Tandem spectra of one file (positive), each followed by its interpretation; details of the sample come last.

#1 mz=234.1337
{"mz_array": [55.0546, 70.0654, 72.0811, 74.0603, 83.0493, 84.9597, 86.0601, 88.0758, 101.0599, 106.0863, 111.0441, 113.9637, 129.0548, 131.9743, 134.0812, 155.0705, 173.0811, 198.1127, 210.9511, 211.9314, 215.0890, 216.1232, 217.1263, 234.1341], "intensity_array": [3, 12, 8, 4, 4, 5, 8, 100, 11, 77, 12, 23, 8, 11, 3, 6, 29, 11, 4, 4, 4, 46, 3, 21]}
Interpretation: Likely formula C10H19NO5 ([M+H]+, ion C10H20NO5+). Estimated probability 0.96. Elutes at 0.5 min.
Candidates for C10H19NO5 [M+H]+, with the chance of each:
  O=C(O)CCCCC(=O)OCCNCCO (in silico) 8%
  6-[bis(2-hydroxyethyl)amino]-6-oxohexanoic acid, O=C(O)CCCCC(=O)N(CCO)CCO (in silico) 4%
  not listed 88%
Assigned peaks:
  234.1341 C10H20NO5+ precursor
  216.1232 C10H18NO4+ loss of H2O
  198.1127 C10H16NO3+ loss of 2 H2O
  173.0811 C8H13O4+ loss of C2H7NO
  155.0705 C8H11O3+ loss of C2H9NO2
  129.0548 C6H9O3+
  111.0441 C6H7O2+
  106.0863 C4H12NO2+
  101.0599 C5H9O2+
  88.0758 C4H10NO+
  86.0601 C4H8NO+
  72.0811 C4H10N+
  70.0654 C4H8N+

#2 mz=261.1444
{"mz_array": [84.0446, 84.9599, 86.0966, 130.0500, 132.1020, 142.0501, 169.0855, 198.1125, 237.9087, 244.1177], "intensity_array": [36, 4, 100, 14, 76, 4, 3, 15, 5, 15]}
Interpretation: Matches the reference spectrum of gamma-Glutamylleucine. Formula C11H20N2O5, ion [M+H]+, structure CC(C)CC(NC(=O)CCC(N)C(=O)O)C(=O)O. Stereochemistry is not determined. Elutes at 1.1 min.
Assigned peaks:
  244.1177 C11H18NO5+ loss of NH3
  198.1125 C10H16NO3+ loss of CH5NO2
  169.0855 C9H13O3+ loss of C2H8N2O2
  142.0501 C6H8NO3+
  132.1020 C6H14NO2+
  130.0500 C5H8NO3+
  86.0966 C5H12N+
  84.0446 C4H6NO+

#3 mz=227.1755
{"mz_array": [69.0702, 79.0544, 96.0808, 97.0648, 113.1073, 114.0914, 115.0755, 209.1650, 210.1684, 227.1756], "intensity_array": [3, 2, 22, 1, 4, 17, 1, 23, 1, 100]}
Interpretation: The ion is C12H23N2O2+. Estimated probability 0.99. Elutes at 0.8 min.
Assigned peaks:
  227.1756 C12H23N2O2+ precursor
  209.1650 C12H21N2O+ loss of H2O
  115.0755 C6H11O2+
  114.0914 C6H12NO+
  113.1073 C6H13N2+
  97.0648 C6H9O+
  96.0808 C6H10N+
  79.0544 C6H7+
  69.0702 C5H9+

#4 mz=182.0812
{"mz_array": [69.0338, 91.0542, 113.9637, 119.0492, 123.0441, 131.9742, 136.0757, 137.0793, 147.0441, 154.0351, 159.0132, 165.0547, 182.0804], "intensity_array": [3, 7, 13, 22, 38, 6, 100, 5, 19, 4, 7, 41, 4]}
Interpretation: C9H11NO3, seen as [M+H]+. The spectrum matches Tyrosine, c1cc(O)ccc1CC(N)C(=O)O (MSI level 2). Elutes at 0.4 min.
Assigned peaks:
  182.0804 C9H12NO3+ precursor
  165.0547 C9H9O3+ loss of NH3
  147.0441 C9H7O2+ loss of H2O + NH3
  136.0757 C8H10NO+ loss of CH2O2
  123.0441 C7H7O2+ loss of C2H5NO
  119.0492 C8H7O+ loss of CH5NO2
  91.0542 C7H7+ loss of C2H5NO3

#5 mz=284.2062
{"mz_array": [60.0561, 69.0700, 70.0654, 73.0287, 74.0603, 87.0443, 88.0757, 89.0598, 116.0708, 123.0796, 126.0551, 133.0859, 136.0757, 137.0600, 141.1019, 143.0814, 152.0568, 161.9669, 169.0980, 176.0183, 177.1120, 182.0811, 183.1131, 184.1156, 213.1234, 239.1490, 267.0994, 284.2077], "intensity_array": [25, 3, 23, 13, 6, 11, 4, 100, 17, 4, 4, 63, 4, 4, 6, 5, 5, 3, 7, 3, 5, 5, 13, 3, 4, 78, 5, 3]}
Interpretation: The ion is C12H30NO6+. Estimated probability 0.98. Elutes at 0.5 min.
Assigned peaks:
  284.2077 C12H30NO6+ precursor
  239.1490 C10H23O6+ loss of C2H7N
  133.0859 C6H13O3+
  123.0796 C8H11O+
  89.0598 C4H9O2+
  87.0443 C4H7O2+
  73.0287 C3H5O2+

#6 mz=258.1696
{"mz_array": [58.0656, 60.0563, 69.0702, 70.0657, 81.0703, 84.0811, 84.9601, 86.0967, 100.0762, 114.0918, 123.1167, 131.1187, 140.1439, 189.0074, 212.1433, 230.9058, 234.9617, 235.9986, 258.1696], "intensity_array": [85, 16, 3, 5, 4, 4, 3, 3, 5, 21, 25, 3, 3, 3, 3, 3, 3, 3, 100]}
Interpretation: Likely formula C13H23NO4 ([M+H]+, ion C13H24NO4+). Estimated probability 0.95. Elutes at 0.7 min.
Candidates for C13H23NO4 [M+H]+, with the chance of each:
  4-oxo-4-(2,2,6,6-tetramethylpiperidin-4-yl)oxybutanoic acid, CC1(C)CC(OC(=O)CCC(=O)O)CC(C)(C)N1 39%
  COC(=O)CC(=O)OC1CC(C)(C)NC(C)(C)C1 7%
  not listed 54%
Assigned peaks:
  258.1696 C13H24NO4+ precursor
  123.1167 C9H15+
  114.0918 C6H12NO+
  100.0762 C5H10NO+
  84.0811 C5H10N+
  81.0703 C6H9+
  70.0657 C4H8N+
  58.0656 C3H8N+

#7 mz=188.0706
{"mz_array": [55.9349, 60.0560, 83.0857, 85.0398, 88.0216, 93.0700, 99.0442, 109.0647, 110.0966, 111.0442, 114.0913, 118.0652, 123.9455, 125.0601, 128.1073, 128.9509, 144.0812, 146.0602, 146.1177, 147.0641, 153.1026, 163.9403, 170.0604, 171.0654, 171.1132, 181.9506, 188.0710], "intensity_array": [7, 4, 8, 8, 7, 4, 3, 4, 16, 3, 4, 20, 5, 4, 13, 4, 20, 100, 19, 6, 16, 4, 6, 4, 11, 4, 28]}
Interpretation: The ion is C11H10NO2+. Estimated probability 1.00. Elutes at 0.9 min.
Assigned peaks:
  188.0710 C11H10NO2+ precursor
  170.0604 C11H8NO+ loss of H2O
  146.0602 C9H8NO+ loss of C2H2O
  144.0812 C10H10N+ loss of CO2
  118.0652 C8H8N+ loss of C3H2O2

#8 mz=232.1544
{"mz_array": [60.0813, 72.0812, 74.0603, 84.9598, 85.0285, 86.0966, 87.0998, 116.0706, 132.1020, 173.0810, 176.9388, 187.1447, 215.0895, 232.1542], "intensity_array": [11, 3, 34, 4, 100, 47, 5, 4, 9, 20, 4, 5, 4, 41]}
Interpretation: [M+H]+ of CAR 4:0, C11H21NO4 (rule-based lipid annotation). Elutes at 0.6 min.
Assigned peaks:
  232.1542 C11H22NO4+ precursor
  173.0810 C8H13O4+ loss of C3H9N
  132.1020 C6H14NO2+
  86.0966 C5H12N+
  85.0285 C4H5O2+
  74.0603 C3H8NO+
  60.0813 C3H10N+

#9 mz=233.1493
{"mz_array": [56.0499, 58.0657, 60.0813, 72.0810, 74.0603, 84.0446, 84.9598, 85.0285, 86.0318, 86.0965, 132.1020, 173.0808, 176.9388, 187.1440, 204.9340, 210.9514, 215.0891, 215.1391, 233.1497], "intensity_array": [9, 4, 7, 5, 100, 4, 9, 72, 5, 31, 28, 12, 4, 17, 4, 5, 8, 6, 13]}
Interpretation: Likely formula C10H20N2O4 ([M+H]+, ion C10H21N2O4+). Estimated probability 0.99. Elutes at 0.6 min.
Assigned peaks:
  233.1497 C10H21N2O4+ precursor
  215.1391 C10H19N2O3+ loss of H2O
  187.1440 C9H19N2O2+ loss of CH2O2
  173.0808 C8H13O4+ loss of C2H8N2
  132.1020 C6H14NO2+
  86.0965 C5H12N+
  85.0285 C4H5O2+
  74.0603 C3H8NO+
  72.0810 C4H10N+
  60.0813 C3H10N+
  56.0499 C3H6N+

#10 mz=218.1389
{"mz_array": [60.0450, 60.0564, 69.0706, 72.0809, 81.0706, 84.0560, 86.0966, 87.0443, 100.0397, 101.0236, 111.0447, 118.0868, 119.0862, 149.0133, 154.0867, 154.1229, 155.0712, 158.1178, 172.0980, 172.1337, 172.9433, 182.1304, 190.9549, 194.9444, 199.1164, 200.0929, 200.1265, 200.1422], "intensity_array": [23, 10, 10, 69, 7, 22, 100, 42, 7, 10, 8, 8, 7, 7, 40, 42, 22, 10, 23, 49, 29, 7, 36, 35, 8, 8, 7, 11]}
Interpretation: The ion is C10H20NO4+. Estimated probability 1.00. Elutes at 1.2 min.
Assigned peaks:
  172.1337 C9H18NO2+ loss of CH2O2
  158.1178 C8H16NO2+ loss of C2H4O2
  155.0712 C8H11O3+ loss of C2H9NO
  154.1229 C9H16NO+ loss of CH2O2 + H2O
  154.0867 C8H12NO2+ loss of C2H8O2
  119.0862 C9H11+ loss of CH9NO4
  118.0868 C5H12NO2+
  111.0447 C6H7O2+
  101.0236 C4H5O3+
  100.0397 C4H6NO2+
  87.0443 C4H7O2+
  86.0966 C5H12N+
  81.0706 C6H9+
  72.0809 C4H10N+
  69.0706 C5H9+
  60.0450 C2H6NO+

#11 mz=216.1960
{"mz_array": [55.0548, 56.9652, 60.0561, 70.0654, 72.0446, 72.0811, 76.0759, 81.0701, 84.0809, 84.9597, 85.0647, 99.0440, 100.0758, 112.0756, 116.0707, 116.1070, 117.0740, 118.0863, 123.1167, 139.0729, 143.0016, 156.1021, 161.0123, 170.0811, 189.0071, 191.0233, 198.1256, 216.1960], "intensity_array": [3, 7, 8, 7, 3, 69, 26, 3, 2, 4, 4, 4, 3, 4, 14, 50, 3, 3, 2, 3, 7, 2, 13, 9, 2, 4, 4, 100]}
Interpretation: Likely formula C12H25NO2 ([M+H]+, ion C12H26NO2+). Estimated probability 0.92. Elutes at 0.4 min.
Candidates, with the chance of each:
  1-(2-hydroxypropyl)-2,2,6,6-tetramethylpiperidin-4-ol, CC(O)CN1C(C)(C)CC(O)CC1(C)C as [M+H]+ 15%
  1-(3-hydroxypropyl)-2,2,6,6-tetramethylpiperidin-4-ol, CC1(C)CC(O)CC(C)(C)N1CCCO as [M+H]+ (in silico) 8%
  CC1(C)CC(O)CC(C)(C)[N+]1(C)CCO as [M]+ 3%
  not listed 74%
Assigned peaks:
  216.1960 C12H26NO2+ precursor
  118.0863 C5H12NO2+ loss of C7H14
  116.1070 C6H14NO+
  116.0707 C5H10NO2+
  112.0756 C6H10NO+
  100.0758 C5H10NO+
  99.0440 C5H7O2+
  85.0647 C5H9O+
  81.0701 C6H9+
  76.0759 C3H10NO+
  72.0811 C4H10N+
  70.0654 C4H8N+
  55.0548 C4H7+

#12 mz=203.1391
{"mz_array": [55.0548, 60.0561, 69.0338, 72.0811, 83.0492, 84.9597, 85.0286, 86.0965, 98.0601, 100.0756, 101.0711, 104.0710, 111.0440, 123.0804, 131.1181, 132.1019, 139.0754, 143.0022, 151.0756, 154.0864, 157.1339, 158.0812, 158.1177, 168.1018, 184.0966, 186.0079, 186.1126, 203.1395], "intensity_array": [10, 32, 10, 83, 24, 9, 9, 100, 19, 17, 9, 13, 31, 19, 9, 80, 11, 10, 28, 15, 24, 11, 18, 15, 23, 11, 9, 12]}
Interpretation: Likely formula C9H18N2O3 ([M+H]+, ion C9H19N2O3+). Estimated probability 0.85. Elutes at 0.5 min.
Candidates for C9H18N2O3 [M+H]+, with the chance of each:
  Ala-Leu, CC(C)CC(NC(=O)C(C)N)C(=O)O 14%
  Ala-Ile, CCC(C)C(NC(=O)C(C)N)C(=O)O 4%
  not listed 82%
Assigned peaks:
  203.1395 C9H19N2O3+ precursor
  186.1126 C9H16NO3+ loss of NH3
  168.1018 C9H14NO2+ loss of H2O + NH3
  158.1177 C8H16NO2+ loss of CH3NO
  158.0812 C7H12NO3+ loss of C2H7N
  157.1339 C8H17N2O+ loss of CH2O2
  154.0864 C8H12NO2+ loss of CH7NO
  139.0754 C8H11O2+ loss of CH8N2O
  132.1019 C6H14NO2+ loss of C3H5NO
  131.1181 C6H15N2O+ loss of C3H4O2
  123.0804 C8H11O+ loss of CH8N2O2
  111.0440 C6H7O2+ loss of C3H12N2O
  104.0710 C4H10NO2+ loss of C5H9NO
  101.0711 C4H9N2O+
  100.0756 C5H10NO+
  98.0601 C5H8NO+
  86.0965 C5H12N+
  85.0286 C4H5O2+
  83.0492 C5H7O+
  72.0811 C4H10N+
  69.0338 C4H5O+
  55.0548 C4H7+

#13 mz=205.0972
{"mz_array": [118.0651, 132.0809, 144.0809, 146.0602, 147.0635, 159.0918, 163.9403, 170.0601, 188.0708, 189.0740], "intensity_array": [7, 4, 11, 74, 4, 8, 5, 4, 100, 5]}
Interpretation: Level 2: Tryptophan | C11H12N2O2 | [M+H]+ | NC(Cc1c[nH]c2ccccc12)C(=O)O Could also be O=C(O)CNCc1c[nH]c2ccccc12. Elutes at 0.8 min.
Assigned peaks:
  188.0708 C11H10NO2+ loss of NH3
  170.0601 C11H8NO+ loss of H2O + NH3
  159.0918 C10H11N2+ loss of CH2O2
  146.0602 C9H8NO+ loss of C2H5NO
  144.0809 C10H10N+ loss of CH3NO2
  132.0809 C9H10N+ loss of C2H3NO2
  118.0651 C8H8N+ loss of C3H5NO2

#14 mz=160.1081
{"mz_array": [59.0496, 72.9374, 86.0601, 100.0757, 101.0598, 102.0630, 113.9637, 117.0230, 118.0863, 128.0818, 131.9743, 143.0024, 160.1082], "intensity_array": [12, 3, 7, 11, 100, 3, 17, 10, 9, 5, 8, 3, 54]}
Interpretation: Likely formula C6H13N3O2 ([M+H]+, ion C6H14N3O2+). Estimated probability 0.97. Elutes at 0.4 min.
Candidates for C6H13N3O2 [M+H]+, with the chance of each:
  Guanidinobutyric acid methyl ester, COC(=O)CCCNC(=N)N 37%
  delta-guanidinovaleric acid, N=C(N)NCCCCC(=O)O 7%
  not listed 56%
Assigned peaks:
  160.1082 C6H14N3O2+ precursor
  128.0818 C5H10N3O+ loss of CH4O
  118.0863 C5H12NO2+ loss of CH2N2
  101.0598 C5H9O2+ loss of CH5N3
  100.0757 C5H10NO+ loss of CH4N2O
  86.0601 C4H8NO+ loss of C2H6N2O
  59.0496 C3H7O+

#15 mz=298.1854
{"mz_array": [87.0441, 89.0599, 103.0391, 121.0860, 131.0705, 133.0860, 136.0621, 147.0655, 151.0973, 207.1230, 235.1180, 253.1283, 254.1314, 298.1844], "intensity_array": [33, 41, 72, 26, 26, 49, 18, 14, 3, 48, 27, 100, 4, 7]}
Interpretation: Likely formula C12H24O7 ([M+NH4]+, ion C12H28NO7+). Estimated probability 0.97. Elutes at 1.1 min.
Candidates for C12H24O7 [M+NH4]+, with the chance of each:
  CCOC(=O)COCCOCCOCCOCCO 48%
  not listed 52%
Assigned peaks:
  298.1844 C12H28NO7+ precursor
  253.1283 C10H21O7+ loss of C2H7N
  235.1180 C10H19O6+ loss of C2H9NO
  207.1230 C9H19O5+ loss of C3H9NO2
  147.0655 C6H11O4+
  133.0860 C6H13O3+
  131.0705 C6H11O3+
  121.0860 C5H13O3+
  103.0391 C4H7O3+
  89.0599 C4H9O2+
  87.0441 C4H7O2+

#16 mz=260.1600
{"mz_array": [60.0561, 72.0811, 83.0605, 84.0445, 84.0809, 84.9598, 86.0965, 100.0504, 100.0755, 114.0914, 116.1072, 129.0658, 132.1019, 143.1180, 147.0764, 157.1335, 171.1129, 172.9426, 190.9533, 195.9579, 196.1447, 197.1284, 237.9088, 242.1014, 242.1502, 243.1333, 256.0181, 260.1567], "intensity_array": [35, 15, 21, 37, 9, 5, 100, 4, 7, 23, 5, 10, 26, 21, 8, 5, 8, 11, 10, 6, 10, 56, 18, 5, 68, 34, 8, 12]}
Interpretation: Likely formula C11H21N3O4 ([M+H]+, ion C11H22N3O4+). Class: Carboxylic acids and derivatives. Estimated probability 0.95. Elutes at 0.5 min.
Candidates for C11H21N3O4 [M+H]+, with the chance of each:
  Gln-Ile, CCC(C)C(NC(=O)C(N)CCC(N)=O)C(=O)O 13%
  Gln-Leu, CC(C)CC(NC(=O)C(N)CCC(N)=O)C(=O)O 4%
  not listed 83%
Assigned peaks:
  243.1333 C11H19N2O4+ loss of NH3
  242.1502 C11H20N3O3+ loss of H2O
  197.1284 C10H17N2O2+ loss of CH5NO2
  196.1447 C10H18N3O+ loss of CH2O2 + H2O
  171.1129 C8H15N2O2+ loss of C3H7NO2
  157.1335 C8H17N2O+
  147.0764 C5H11N2O3+
  143.1180 C7H15N2O+
  132.1019 C6H14NO2+
  129.0658 C5H9N2O2+
  116.1072 C6H14NO+
  114.0914 C6H12NO+
  100.0755 C5H10NO+
  100.0504 C3H6N3O+
  86.0965 C5H12N+
  84.0809 C5H10N+
  84.0445 C4H6NO+
  83.0605 C4H7N2+
  72.0811 C4H10N+

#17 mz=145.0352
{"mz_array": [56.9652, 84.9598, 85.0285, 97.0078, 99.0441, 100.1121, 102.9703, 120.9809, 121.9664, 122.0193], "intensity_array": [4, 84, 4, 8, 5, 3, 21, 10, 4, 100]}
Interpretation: No annotation. Elutes at 0.2 min.

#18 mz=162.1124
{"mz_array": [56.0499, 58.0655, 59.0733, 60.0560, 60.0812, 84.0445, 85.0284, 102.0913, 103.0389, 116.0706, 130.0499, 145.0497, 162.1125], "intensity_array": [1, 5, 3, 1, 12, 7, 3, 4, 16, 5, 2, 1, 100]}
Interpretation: The ion is C7H16NO3+. Class: Organonitrogen compounds. Estimated probability 1.00. Elutes at 0.2 min.
Assigned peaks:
  162.1125 C7H16NO3+ precursor
  116.0706 C5H10NO2+ loss of C2H6O
  103.0389 C4H7O3+ loss of C3H9N
  102.0913 C5H12NO+ loss of C2H4O2
  85.0284 C4H5O2+ loss of C3H11NO
  84.0445 C4H6NO+ loss of C3H10O2
  60.0812 C3H10N+
  58.0655 C3H8N+
  56.0499 C3H6N+

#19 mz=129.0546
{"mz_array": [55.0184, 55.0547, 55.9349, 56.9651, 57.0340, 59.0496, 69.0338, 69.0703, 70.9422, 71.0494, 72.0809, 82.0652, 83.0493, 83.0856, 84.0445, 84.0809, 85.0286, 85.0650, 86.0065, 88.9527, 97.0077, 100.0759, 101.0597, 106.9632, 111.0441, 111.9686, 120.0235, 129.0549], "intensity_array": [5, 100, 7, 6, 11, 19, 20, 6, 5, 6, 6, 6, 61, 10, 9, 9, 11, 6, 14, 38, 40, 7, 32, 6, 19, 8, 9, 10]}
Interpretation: The ion is C6H9O3+. Estimated probability 0.99. Elutes at 0.7 min.
Assigned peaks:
  129.0549 C6H9O3+ precursor
  111.0441 C6H7O2+ loss of H2O
  101.0597 C5H9O2+ loss of CO
  85.0650 C5H9O+ loss of CO2
  85.0286 C4H5O2+ loss of C2H4O
  83.0493 C5H7O+ loss of CH2O2
  71.0494 C4H7O+ loss of C2H2O2
  69.0338 C4H5O+ loss of C2H4O2
  59.0496 C3H7O+ loss of C3H2O2
  57.0340 C3H5O+ loss of C3H4O2
  55.0547 C4H7+ loss of C2H2O3
  55.0184 C3H3O+ loss of C3H6O2

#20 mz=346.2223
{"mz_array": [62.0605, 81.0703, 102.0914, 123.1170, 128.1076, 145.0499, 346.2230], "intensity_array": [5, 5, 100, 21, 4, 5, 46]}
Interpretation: Likely formula C17H31NO6 ([M+H]+, ion C17H32NO6+). Estimated probability 0.99. Elutes at 1.1 min.
Candidates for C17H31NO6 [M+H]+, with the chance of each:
  CC1(C)CC(OC(=O)CCC(=O)OCCO)CC(C)(C)N1CCO (in silico) 16%
  CC1(C)CC(OCCOC(=O)CCC(=O)O)CC(C)(C)N1CCO (in silico) 5%
  not listed 79%
Assigned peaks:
  346.2230 C17H32NO6+ precursor
  145.0499 C6H9O4+
  123.1170 C9H15+
  102.0914 C5H12NO+
  81.0703 C6H9+
  62.0605 C2H8NO+

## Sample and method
Source given for the study: environmental samples
Instrument: Q Exactive
Preparation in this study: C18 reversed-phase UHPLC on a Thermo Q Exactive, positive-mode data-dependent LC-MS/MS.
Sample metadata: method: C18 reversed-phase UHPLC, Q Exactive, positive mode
Project: EMP 500 Metabolomics
